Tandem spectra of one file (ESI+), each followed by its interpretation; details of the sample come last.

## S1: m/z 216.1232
95.0856 | 746 [C7H11+ (loss of C3H7NO4)]
105.0336 | 321 [C7H5O+ (loss of C3H13NO3)]
109.0649 | 498 [C7H9O+ (loss of C3H9NO3)]
128.1071 | 420 [C7H14NO+ (loss of C3H4O3)]
135.0805 | 300 [C9H11O+ (loss of CH7NO3)]
137.0598 | 999 [C8H9O2+ (loss of C2H9NO2)]
151.0756 | 510 [C9H11O2+ (loss of CH7NO2)]
153.0911 | 476 [C9H13O2+ (loss of CH5NO2)]
155.0704 | 599 [C8H11O3+ (loss of C2H7NO)]
198.1126 | 953 [C10H16NO3+ (loss of H2O)]
Result: Composition C10H18NO4+; not identified further. Class: Carboxylic acids and derivatives. Elutes at 87 s.

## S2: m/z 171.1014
55.0548 | 411 [C4H7+ (loss of C5H8O3)]
83.0857 | 365 [C6H11+ (loss of C3H4O3)]
93.0700 | 359 [C7H9+ (loss of C2H6O3)]
95.0492 | 999 [C6H7O+ (loss of C3H8O2)]
97.1013 | 330 [C7H13+ (loss of C2H2O3)]
105.0336 | 658 [C7H5O+ (loss of C2H10O2)]
107.0856 | 414 [C8H11+ (loss of CH2O2 + H2O)]
135.0805 | 400 [C9H11O+ (loss of 2 H2O)]
150.0075 | 315
153.0912 | 371 [C9H13O2+ (loss of H2O)]
Result: Composition C9H15O3+; not identified further. Elutes at 86 s.

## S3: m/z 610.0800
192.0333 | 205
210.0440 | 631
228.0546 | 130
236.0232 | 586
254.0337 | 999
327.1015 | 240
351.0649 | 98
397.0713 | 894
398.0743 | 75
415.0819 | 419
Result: Unassigned. Elutes at 90 s.

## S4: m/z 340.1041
132.0444 | 311 [C8H6NO+]
141.0182 | 46 [C6H5O4+ (loss of C9H13NO4)]
146.0602 | 618 [C9H8NO+ (loss of C6H10O7)]
164.0708 | 999 [C9H10NO2+ (loss of C6H8O6)]
176.0706 | 112 [C10H10NO2+ (loss of C5H8O6)]
177.1024 | 55
206.0812 | 85 [C11H12NO3+ (loss of C4H6O5)]
229.0735 | 65
304.0812 | 62 [C15H14NO6+ (loss of 2 H2O)]
322.0926 | 51 [C15H16NO7+ (loss of H2O)]
Result: Likely formula C15H17NO8 ([M+H]+, ion C15H18NO8+). Elutes at 90 s.

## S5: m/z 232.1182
57.0704 | 468 [C4H9+ (loss of C6H9NO5)]
84.0446 | 406 [C4H6NO+ (loss of C6H12O4)]
85.0650 | 196 [C5H9O+ (loss of C5H9NO4)]
102.0551 | 317 [C4H8NO2+ (loss of C6H10O3)]
130.0500 | 944 [C5H8NO3+ (loss of C5H10O2)]
148.0605 | 999 [C5H10NO4+ (loss of C5H8O)]
154.0864 | 386 [C8H12NO2+ (loss of C2H6O3)]
155.0704 | 295 [C8H11O3+ (loss of C2H7NO2)]
196.1333 | 202
214.1438 | 189
Result: Likely formula C10H17NO5 ([M+H]+, ion C10H18NO5+). Class: Carboxylic acids and derivatives. Elutes at 89 s.
Structure candidates for C10H17NO5 [M+H]+, most likely first: CC(C)CC(=O)NC(CCC(=O)O)C(=O)O: 0.18 | 2-(2-methylbutanoylamino)pentanedioic acid, CCC(C)C(=O)NC(CCC(=O)O)C(=O)O: 0.10 | not listed: 0.72

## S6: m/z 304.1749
60.0813 | 245 [C3H10N+]
69.0703 | 80 [C5H9+]
85.0286 | 845 [C4H5O2+]
125.0598 | 385 [C7H9O2+ (loss of C7H17NO4)]
143.0704 | 637 [C7H11O3+ (loss of C7H15NO3)]
144.1020 | 65 [C7H14NO2+ (loss of C7H12O4)]
161.0810 | 245 [C7H13O4+ (loss of C7H13NO2)]
227.0917 | 100 [C11H15O5+ (loss of C3H11NO)]
245.1021 | 249 [C11H17O6+ (loss of C3H9N)]
304.1750 | 999 [precursor]
Result: Fragments are those of a acylcarnitine. Mass fits CAR 7:1;O2, C14H25NO6, as [M+H]+. Elutes at 90 s.

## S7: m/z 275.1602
83.0606 | 87 [C4H7N2+ (loss of C8H16O5)]
83.0858 | 147 [C6H11+ (loss of C6H12N2O5)]
84.0446 | 218 [C4H6NO+ (loss of C8H17NO4)]
101.0711 | 188 [C4H9N2O+ (loss of C8H14O4)]
111.0806 | 999 [C7H11O+ (loss of C5H12N2O4)]
128.1071 | 170 [C7H14NO+ (loss of C5H9NO4)]
129.0659 | 441 [C5H9N2O2+ (loss of C7H14O3)]
130.0500 | 629 [C5H8NO3+ (loss of C7H15NO2)]
147.0765 | 488 [C5H11N2O3+ (loss of C7H12O2)]
257.1496 | 247 [C12H21N2O4+ (loss of H2O)]
Result: Likely formula C12H22N2O5 ([M+H]+, ion C12H23N2O5+). Class: Carboxylic acids and derivatives. Elutes at 86 s.
Structure candidates for C12H22N2O5 [M+H]+, most likely first: N(2)-(3-hydroxy-3-methylhexanoyl)-glutamine, CCCC(C)(O)CC(=O)NC(CCC(N)=O)C(=O)O: 0.30 | 5-amino-2-(3-hydroxyheptanoylamino)-5-oxopentanoic acid, CCCCC(O)CC(=O)NC(CCC(N)=O)C(=O)O (in silico): 0.03 | not listed: 0.67

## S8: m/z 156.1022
81.0702 | 374 [C6H9+ (loss of C2H5NO2)]
95.0856 | 240 [C7H11+ (loss of CH3NO2)]
97.0650 | 229 [C6H9O+ (loss of C2H5NO)]
109.0649 | 270 [C7H9O+ (loss of CH5NO)]
110.0601 | 252 [C6H8NO+ (loss of C2H6O)]
110.0713 | 354
111.0442 | 224 [C6H7O2+ (loss of C2H7N)]
126.0915 | 319 [C7H12NO+ (loss of CH2O)]
138.0915 | 744 [C8H12NO+ (loss of H2O)]
156.1022 | 999 [precursor]
Result: Composition C8H14NO2+; not identified further. Elutes at 87 s.

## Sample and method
Organism: Homo sapiens
MS platform: Q Exactive
Run details: clinical group: healthy; material: urine; method: C18 positive ESI, Q Exactive; extract: methanol
Study: Amerindians UrbanizationGradient
